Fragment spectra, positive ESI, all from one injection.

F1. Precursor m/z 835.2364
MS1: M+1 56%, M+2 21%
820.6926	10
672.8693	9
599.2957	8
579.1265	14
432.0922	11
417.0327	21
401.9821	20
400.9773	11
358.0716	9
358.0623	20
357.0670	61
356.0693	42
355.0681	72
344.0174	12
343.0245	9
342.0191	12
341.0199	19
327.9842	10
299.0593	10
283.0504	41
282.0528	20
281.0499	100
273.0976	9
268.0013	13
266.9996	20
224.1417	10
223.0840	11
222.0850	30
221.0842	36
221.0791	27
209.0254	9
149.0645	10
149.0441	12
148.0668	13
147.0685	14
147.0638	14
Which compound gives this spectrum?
Not annotated. RT = 8.4 min Energy setting: 15.

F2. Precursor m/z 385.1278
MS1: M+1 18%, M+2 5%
137.0650	6
136.0623	100	C5H6N5+
134.0271	19	C4H8NO2S+
119.0356	6	C5H3N4+
What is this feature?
[M+H]+ of C14H20N6O5S: S-adenosylhomocysteine, Nc1ncnc2c1ncn2C1OC(CSCCC(N)C(=O)O)C(O)C1O, or an isomer much like it. Likely class: 5'-deoxyribonucleosides. RT = 10.1 min Energy setting: 15.
Possible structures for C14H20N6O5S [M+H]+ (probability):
  S-adenosylhomocysteine, Nc1ncnc2c1ncn2C1OC(CSCCC(N)C(=O)O)C(O)C1O: 0.40
  not listed: 0.60

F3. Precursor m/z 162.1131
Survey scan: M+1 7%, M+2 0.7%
162.1129	100	C7H16NO3+ precursor
104.0423	4
103.0947	4
103.0395	61	C4H7O3+
102.0920	77	C5H12NO+
What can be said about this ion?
Composition C7H16NO3+; not identified further. Likely class: Organonitrogen compounds. RT = 9.7 min Energy setting: 15.

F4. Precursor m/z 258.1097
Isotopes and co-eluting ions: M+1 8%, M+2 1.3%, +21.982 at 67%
185.0766	2
184.0730	35	C5H15NO4P+
166.0627	23	C5H13NO3P+
126.0044	3
125.0001	100	C2H6O4P+
105.1114	5
104.1075	86	C5H14NO+
Identity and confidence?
Composition C8H21NO6P+; not identified further. Likely class: Glycerophospholipids. RT = 10.8 min Energy setting: 15.

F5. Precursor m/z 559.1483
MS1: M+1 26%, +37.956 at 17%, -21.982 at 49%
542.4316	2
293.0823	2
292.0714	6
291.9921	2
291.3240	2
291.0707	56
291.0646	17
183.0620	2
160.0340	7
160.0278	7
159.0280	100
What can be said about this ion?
Composition C20H24N8NaO10+; not identified further. Another ion of the same compound would help confirm this. RT = 6.4 min Energy setting: 15.

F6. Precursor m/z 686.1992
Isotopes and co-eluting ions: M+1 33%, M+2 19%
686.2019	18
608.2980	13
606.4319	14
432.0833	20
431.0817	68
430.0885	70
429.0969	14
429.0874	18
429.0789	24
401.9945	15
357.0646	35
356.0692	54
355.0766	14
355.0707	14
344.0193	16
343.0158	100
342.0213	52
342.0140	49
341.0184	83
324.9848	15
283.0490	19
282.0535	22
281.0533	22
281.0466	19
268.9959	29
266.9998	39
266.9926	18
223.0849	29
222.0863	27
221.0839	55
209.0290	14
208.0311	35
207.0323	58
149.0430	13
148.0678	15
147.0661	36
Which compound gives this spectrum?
No annotation. RT = 5.7 min Energy setting: 15.

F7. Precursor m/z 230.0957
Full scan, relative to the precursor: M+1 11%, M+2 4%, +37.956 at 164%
186.1059	4
171.0206	2
153.0128	3
143.0276	7	C5H7N2OS+
136.0878	3
129.0284	9
128.0373	4
128.0335	2
127.0331	100	C5H7N2S+
125.0158	3
100.0226	15	C4H6NS+
Which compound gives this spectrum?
Composition C9H16N3O2S+; not identified further. RT = 8.8 min Energy setting: 15.

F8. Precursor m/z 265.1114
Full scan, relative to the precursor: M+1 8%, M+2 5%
163.9690	3
145.0519	3
145.0163	2
144.0483	52	C6H10NOS+
126.0373	8	C6H8NS+
123.0748	10
122.0720	100	C6H8N3+
115.0270	4
113.0297	6
What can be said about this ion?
Thiamine, C12H17N4OS, [M]+, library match (level 2). SMILES Cc1ncc(C[n+]2csc(CCO)c2C)c(=N)[nH]1. Belongs to Diazines. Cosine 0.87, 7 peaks. RT = 8.0 min Energy setting: 15.

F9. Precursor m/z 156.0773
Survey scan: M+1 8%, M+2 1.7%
138.9512	5
128.0627	3
111.0745	11
111.0586	12
110.0712	100	C5H8N3+ histidine immonium
101.0605	7	C5H9O2+
What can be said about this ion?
histidine, NC(Cc1c[nH]cn1)C(=O)O; C6H9N3O2, [M+H]+. No standard was run. Likely class: Carboxylic acids and derivatives. RT = 10.4 min Energy setting: 15.
Possible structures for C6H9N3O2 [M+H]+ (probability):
  histidine, NC(Cc1c[nH]cn1)C(=O)O: 0.90
  not listed: 0.10

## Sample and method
Mass spectrometer: Waters SYNAPT G2-S
